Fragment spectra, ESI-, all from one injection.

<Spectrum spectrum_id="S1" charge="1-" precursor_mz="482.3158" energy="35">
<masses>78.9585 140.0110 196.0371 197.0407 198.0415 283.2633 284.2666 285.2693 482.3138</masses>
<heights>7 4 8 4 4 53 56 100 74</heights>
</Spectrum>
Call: No annotation. RT 9.9 min.

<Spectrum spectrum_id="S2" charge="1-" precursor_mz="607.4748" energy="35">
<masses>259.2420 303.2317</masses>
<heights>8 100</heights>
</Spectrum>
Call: Ion formula C40H63O4-; adduct and structure open. (p = 1.00). RT 9.9 min.
Peak formulas, by exact mass: 303.2317 C20H31O2- | 259.2420 C19H31-

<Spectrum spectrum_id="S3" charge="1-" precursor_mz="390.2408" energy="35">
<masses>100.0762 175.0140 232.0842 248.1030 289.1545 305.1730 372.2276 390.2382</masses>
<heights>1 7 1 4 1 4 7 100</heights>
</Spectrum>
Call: C21H32N3O4-; most likely C21H33N3O4 as [M-H]-. No structure assigned. (p = 0.91). RT 9.9 min.
Ranked candidates for C21H33N3O4 [M-H]-: CC(C)(C)C(=O)Nc1cc(NC(=O)C(C)(C)C)c(O)c(NC(=O)C(C)(C)C)c1 (in silico), p=0.14 | CC(C)(C)NC(=O)c1cc(NC(=O)C(C)(C)C)c(O)c(NC(=O)C(C)(C)C)c1, p=0.06 | CC(C)(C)NC(=O)c1cc(NC(=O)C(C)(C)C)cc(NC(=O)C(C)(C)C)c1O, p=0.03 | none of these, p=0.77
Peak formulas, by exact mass: 390.2382 precursor | 372.2276 C21H30N3O3- (H2O lost) | 289.1545 C16H21N2O3- | 248.1030 C12H14N3O3- | 232.0842 C12H12N2O3-• | 100.0762 C5H10NO-

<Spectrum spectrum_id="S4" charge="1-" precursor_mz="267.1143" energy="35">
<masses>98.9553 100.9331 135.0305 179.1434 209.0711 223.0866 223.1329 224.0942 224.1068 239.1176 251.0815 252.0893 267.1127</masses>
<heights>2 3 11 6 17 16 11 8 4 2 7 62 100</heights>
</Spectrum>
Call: C16H15N2O2-; most likely C16H16N2O2 as [M-H]-. No structure assigned. (p = 0.97). RT 9.9 min.
Ranked candidates for C16H16N2O2 [M-H]-: CC1=CC(C)=NC1=C1C(=O)C(c2[nH]c(C)cc2C)C1=O, p=0.24 | CC1=CC(C)N2C(=O)C3=C4C(C)=CC(C)N4C(=O)C3=C12, p=0.14 | C=C1C=C(C)c2cc3c(C)cc(O)nc3c(O)c2N1C, p=0.04 | none of these, p=0.58
Peak formulas, by exact mass: 267.1127 precursor | 252.0893 C15H12N2O2-• | 251.0815 C15H11N2O2- (CH4 lost) | 224.1068 C15H14NO- (HNCO lost) | 224.0942 C14H12N2O-• | 223.0866 C14H11N2O- (C2H4O lost) | 209.0711 C13H9N2O- (C3H6O lost)

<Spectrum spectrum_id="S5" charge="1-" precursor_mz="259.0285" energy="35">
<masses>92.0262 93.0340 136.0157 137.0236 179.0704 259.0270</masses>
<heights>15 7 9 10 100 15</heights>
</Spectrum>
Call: Ion formula C10H11O6S-; adduct and structure open. Class: Benzene and substituted derivatives. (p = 1.00). RT 10.0 min.
Peak formulas, by exact mass: 259.0270 precursor | 179.0704 C10H11O3- (SO3 lost) | 137.0236 C7H5O3- | 93.0340 C6H5O- | 92.0262 C6H4O-•

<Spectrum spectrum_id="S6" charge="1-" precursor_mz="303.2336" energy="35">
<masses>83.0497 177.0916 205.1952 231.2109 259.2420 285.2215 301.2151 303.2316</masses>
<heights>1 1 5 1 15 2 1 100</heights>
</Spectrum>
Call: Tentative: FA 20:4 (C20H32O2, [M-H]-). (fatty acid). RT 10.0 min.
Peak formulas, by exact mass: 303.2316 precursor | 285.2215 C20H29O- (H2O lost) | 259.2420 C19H31- (CO2 lost) | 231.2109 C17H27- (C3H4O2 lost) | 205.1952 C15H25- (C5H6O2 lost) | 177.0916 C11H13O2- | 83.0497 C5H7O-

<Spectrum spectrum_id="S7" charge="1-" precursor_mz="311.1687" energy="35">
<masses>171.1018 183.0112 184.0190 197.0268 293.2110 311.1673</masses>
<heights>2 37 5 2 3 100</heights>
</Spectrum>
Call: Ion formula C17H27O3S-; adduct and structure open. Class: Benzene and substituted derivatives. (p = 1.00). RT 10.0 min.
Peak formulas, by exact mass: 311.1673 precursor | 197.0268 C9H9O3S- | 184.0190 C8H8O3S-• | 183.0112 C8H7O3S- | 171.1018 C9H15O3-

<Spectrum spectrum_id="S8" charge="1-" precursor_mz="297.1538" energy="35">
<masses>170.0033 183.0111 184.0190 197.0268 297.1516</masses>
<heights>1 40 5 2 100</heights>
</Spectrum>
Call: C16H25O3S-; most likely C16H26O3S as [M-H]-. No structure assigned. Class: Benzene and substituted derivatives. (p = 1.00). RT 10.0 min.
Ranked candidates for C16H26O3S [M-H]-: 4-decan-3-ylbenzenesulfonic acid, CCCCCCCC(CC)c1ccc(S(=O)(=O)O)cc1, p=0.19 | 4-decan-2-ylbenzenesulfonic acid, CCCCCCCCC(C)c1ccc(S(=O)(=O)O)cc1, p=0.07 | 4-decylbenzenesulfonic acid, CCCCCCCCCCc1ccc(S(=O)(=O)O)cc1, p=0.05 | 4-decan-5-ylbenzenesulfonic acid, CCCCCC(CCCC)c1ccc(S(=O)(=O)O)cc1, p=0.04 | C10-LAS, CCCCCCC(CCC)c1ccc(S(=O)(=O)O)cc1, p=0.04 | none of these, p=0.61
Peak formulas, by exact mass: 297.1516 precursor | 197.0268 C9H9O3S- | 184.0190 C8H8O3S-• | 183.0111 C8H7O3S-

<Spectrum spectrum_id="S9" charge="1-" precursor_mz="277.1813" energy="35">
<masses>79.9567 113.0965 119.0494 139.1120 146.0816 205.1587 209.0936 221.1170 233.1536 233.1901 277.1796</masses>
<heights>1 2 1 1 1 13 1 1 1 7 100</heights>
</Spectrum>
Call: Ion formula C17H25O3-; adduct and structure open. (p = 1.00). RT 10.0 min.
Peak formulas, by exact mass: 277.1796 precursor | 233.1901 C16H25O- (CO2 lost) | 233.1536 C15H21O2- (C2H4O lost) | 221.1170 C13H17O3- (C4H8 lost) | 205.1587 C14H21O- (C3H4O2 lost) | 139.1120 C9H15O- | 119.0494 C8H7O- | 113.0965 C7H13O-

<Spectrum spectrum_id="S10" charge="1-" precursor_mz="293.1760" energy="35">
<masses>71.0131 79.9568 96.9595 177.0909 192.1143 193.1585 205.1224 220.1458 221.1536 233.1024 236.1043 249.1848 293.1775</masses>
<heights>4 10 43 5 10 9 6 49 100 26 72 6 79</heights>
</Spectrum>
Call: Not annotated. RT 10.1 min.

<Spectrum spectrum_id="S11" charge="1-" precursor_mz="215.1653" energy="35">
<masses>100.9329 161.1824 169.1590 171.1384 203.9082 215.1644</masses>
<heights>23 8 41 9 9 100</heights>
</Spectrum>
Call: Ion formula C12H23O3-; adduct and structure open. (p = 1.00). RT 10.1 min.
Peak formulas, by exact mass: 215.1644 precursor | 171.1384 C10H19O2- (C2H4O lost) | 169.1590 C11H21O- (CH2O2 lost)

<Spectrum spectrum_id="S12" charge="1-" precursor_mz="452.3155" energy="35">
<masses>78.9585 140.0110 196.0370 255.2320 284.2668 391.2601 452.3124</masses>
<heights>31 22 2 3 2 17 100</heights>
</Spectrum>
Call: Ion formula C22H47NO6P-; adduct and structure open. Class: Glycerophospholipids. (p = 1.00). RT 10.1 min.
Peak formulas, by exact mass: 452.3124 precursor | 391.2601 C20H40O5P- (C2H7NO lost) | 255.2320 C16H31O2- | 196.0370 C5H11NO5P- | 140.0110 C2H7NO4P- | 78.9585 O3P-

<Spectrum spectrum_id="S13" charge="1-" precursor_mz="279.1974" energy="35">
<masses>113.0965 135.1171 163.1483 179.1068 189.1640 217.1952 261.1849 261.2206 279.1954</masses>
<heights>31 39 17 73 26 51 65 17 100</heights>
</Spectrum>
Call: FA 17:3;O, C17H28O3, [M-H]- (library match). (fatty acid). RT 10.1 min.
Peak formulas, by exact mass: 279.1954 precursor | 261.1849 C17H25O2- (H2O lost) | 217.1952 C16H25- (CH2O3 lost) | 189.1640 C14H21- (C3H6O3 lost) | 179.1068 C11H15O2- | 163.1483 C12H19- | 135.1171 C10H15- | 113.0965 C7H13O-

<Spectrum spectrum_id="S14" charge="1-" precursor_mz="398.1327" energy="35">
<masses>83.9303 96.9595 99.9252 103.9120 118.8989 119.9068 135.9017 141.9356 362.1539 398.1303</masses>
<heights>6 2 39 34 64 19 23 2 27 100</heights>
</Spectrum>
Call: No confident match or formula. RT 10.1 min.

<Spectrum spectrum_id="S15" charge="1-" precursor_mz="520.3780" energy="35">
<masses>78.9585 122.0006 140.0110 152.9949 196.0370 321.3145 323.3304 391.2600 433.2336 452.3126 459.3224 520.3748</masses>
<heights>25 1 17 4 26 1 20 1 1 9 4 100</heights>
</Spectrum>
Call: Ion formula C27H55NO6P-; adduct and structure open. (p = 0.99). RT 10.1 min.
Peak formulas, by exact mass: 520.3748 precursor | 459.3224 C25H48O5P- (C2H7NO lost) | 452.3126 C22H47NO6P- (C5H8 lost) | 391.2600 C20H40O5P- | 323.3304 C22H43O- | 321.3145 C22H41O- | 196.0370 C5H11NO5P- | 152.9949 C3H6O5P- | 140.0110 C2H7NO4P- | 122.0006 C2H5NO3P- | 78.9585 O3P-

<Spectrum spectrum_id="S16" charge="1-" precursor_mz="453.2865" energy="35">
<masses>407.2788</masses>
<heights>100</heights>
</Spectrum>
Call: Ion formula C25H41O7-; adduct and structure open. (p = 0.99). RT 10.2 min.
Peak formulas, by exact mass: 407.2788 C24H39O5- (CH2O2 lost)

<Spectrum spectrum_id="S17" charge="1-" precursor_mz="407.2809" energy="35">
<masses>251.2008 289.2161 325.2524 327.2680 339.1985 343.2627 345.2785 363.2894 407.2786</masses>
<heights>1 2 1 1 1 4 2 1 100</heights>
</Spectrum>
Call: C24H40O5, seen as [M-H]-. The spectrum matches cholic acid, CC(CCC(=O)O)C1CCC2C3C(O)CC4CC(O)CCC4(C)C3CC(O)C12C (MSI level 2). (Lipids and lipid-like molecules > Steroids and steroid derivatives) May be an in-source fragment of S16. RT 10.2 min.
Peak formulas, by exact mass: 407.2786 precursor | 363.2894 C23H39O3- (CO2 lost) | 345.2785 C23H37O2- (CH2O3 lost) | 343.2627 C23H35O2- (CH2O2 + H2O lost) | 289.2161 C19H29O2- | 251.2008 C16H27O2-

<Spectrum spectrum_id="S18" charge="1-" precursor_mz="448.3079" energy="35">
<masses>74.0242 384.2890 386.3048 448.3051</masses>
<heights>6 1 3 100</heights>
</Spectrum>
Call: Ion formula C26H42NO5-; adduct and structure open. Class: Steroids and steroid derivatives. (p = 1.00). RT 10.2 min.
Peak formulas, by exact mass: 448.3051 precursor | 386.3048 C25H40NO2- (CH2O3 lost) | 384.2890 C25H38NO2- (CH2O2 + H2O lost) | 74.0242 C2H4NO2-

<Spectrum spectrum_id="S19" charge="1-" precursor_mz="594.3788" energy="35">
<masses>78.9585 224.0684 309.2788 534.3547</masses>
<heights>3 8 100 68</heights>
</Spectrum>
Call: LPC 20:1, C28H56NO7P, [M+HCOO]-; lysophosphatidylcholine by its class-specific fragments. RT 10.2 min.
Peak formulas, by exact mass: 534.3547 C27H53NO7P- (C2H4O2 lost) | 309.2788 C20H37O2- | 224.0684 C7H15NO5P-

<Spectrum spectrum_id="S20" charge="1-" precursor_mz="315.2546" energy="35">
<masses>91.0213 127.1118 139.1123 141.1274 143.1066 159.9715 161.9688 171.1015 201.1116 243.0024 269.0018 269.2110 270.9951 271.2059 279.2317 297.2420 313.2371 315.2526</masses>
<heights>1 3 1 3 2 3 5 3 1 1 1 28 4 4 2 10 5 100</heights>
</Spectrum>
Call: Ion formula C18H35O4-; adduct and structure open. Class: Fatty Acyls. Possibly formed in the source. (p = 1.00). RT 10.3 min.
Peak formulas, by exact mass: 315.2526 precursor | 297.2420 C18H33O3- (H2O lost) | 279.2317 C18H31O2- (2 H2O lost) | 269.2110 C16H29O3- (C2H6O lost) | 201.1116 C10H17O4- | 171.1015 C9H15O3- | 143.1066 C8H15O2- | 141.1274 C9H17O- | 127.1118 C8H15O-

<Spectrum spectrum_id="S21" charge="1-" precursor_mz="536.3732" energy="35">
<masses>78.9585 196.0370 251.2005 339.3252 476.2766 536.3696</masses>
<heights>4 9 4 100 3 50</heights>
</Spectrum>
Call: lysophosphatidylethanolamine; LPE 22:0; C27H56NO7P; [M-H]-. RT 10.4 min.
Peak formulas, by exact mass: 536.3696 precursor | 339.3252 C22H43O2- | 251.2005 C16H27O2- | 196.0370 C5H11NO5P-

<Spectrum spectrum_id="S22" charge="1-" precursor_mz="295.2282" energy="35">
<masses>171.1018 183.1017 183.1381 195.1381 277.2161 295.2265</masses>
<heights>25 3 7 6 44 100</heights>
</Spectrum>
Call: Ion formula C18H31O3-; adduct and structure open. Class: Fatty Acyls. (p = 1.00). RT 10.4 min.
Peak formulas, by exact mass: 295.2265 precursor | 277.2161 C18H29O2- (H2O lost) | 195.1381 C12H19O2- | 183.1381 C11H19O2- | 183.1017 C10H15O3- | 171.1018 C9H15O3-

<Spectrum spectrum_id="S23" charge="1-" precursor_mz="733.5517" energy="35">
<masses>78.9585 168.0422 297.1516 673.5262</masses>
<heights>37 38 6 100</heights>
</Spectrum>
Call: sphingomyelin; SM 33:1;O2; C38H77N2O6P; [M+HCOO]-. RT 10.4 min.
Peak formulas, by exact mass: 673.5262 C37H74N2O6P- (C2H4O2 lost) | 168.0422 C4H11NO4P- | 78.9585 O3P-

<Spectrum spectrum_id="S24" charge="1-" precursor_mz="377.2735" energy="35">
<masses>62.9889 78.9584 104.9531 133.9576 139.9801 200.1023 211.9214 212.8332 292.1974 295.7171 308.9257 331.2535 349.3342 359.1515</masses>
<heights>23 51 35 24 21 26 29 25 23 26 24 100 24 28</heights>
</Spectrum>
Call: Unassigned. RT 10.4 min.

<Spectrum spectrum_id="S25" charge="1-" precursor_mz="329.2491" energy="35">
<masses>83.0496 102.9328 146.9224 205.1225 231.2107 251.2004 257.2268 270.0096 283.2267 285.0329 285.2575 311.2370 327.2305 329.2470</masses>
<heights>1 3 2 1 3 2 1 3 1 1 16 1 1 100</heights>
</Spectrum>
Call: Ion formula C22H33O2-; adduct and structure open. Class: Fatty Acyls. (p = 1.00). RT 10.4 min.
Peak formulas, by exact mass: 329.2470 precursor | 311.2370 C22H31O- (H2O lost) | 285.2575 C21H33- (CO2 lost) | 251.2004 C16H27O2- (C6H6 lost) | 231.2107 C17H27- (C5H6O2 lost) | 83.0496 C5H7O-

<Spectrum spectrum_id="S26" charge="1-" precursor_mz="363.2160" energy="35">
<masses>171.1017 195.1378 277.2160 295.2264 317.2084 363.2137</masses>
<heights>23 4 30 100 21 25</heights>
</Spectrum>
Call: Ion formula C19H32NaO5-; adduct and structure open. Class: Fatty Acyls. This ion alone may not settle the call. (p = 0.98). RT 10.4 min.
Peak formulas, by exact mass: 363.2137 precursor | 317.2084 C18H30NaO3- (CH2O2 lost) | 295.2264 C18H31O3- (CHNaO2 lost) | 277.2160 C18H29O2- (CH3NaO3 lost) | 195.1378 C12H19O2- | 171.1017 C9H15O3-

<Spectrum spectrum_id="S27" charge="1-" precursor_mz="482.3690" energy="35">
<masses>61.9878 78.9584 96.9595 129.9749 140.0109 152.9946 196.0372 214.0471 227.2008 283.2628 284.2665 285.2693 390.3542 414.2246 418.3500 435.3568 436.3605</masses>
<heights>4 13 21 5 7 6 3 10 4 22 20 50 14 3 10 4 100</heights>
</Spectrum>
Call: Unassigned. RT 10.4 min.

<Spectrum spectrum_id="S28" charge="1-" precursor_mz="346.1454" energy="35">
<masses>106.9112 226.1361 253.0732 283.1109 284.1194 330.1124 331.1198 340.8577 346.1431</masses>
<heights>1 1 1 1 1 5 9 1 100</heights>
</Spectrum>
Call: Ion formula C22H20NO3-; adduct and structure open. (p = 0.93). RT 10.4 min.
Peak formulas, by exact mass: 346.1431 precursor | 331.1198 C21H17NO3-• | 330.1124 C21H16NO3- (CH4 lost) | 284.1194 C21H16O-• | 283.1109 C21H15O- (CH5NO2 lost) | 253.0732 C15H11NO3-•

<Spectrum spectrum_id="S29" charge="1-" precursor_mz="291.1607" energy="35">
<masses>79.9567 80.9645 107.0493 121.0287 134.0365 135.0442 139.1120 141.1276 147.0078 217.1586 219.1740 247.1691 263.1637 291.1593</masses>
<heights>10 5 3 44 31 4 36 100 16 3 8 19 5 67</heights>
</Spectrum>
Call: Ion formula C17H23O4-; adduct and structure open. (p = 1.00). RT 10.5 min.
Peak formulas, by exact mass: 291.1593 precursor | 263.1637 C16H23O3- (CO lost) | 247.1691 C16H23O2- (CO2 lost) | 219.1740 C15H23O- (C2O3 lost) | 141.1276 C9H17O- | 139.1120 C9H15O- | 134.0365 C8H6O2-• | 121.0287 C7H5O2-

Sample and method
Source: Homo sapiens
Instrument: Thermo Fusion Tribrid Orbitrap
Clinical group: non-IBD control
Material: colon biopsy
Treatment: none (non-IBD control)
This injection: chromatography: Reversed phase; ACQUITY UPLC CSH C18 (100 x 1 mm, 1.7 um); factor: Control; sample source: Biopsy
Data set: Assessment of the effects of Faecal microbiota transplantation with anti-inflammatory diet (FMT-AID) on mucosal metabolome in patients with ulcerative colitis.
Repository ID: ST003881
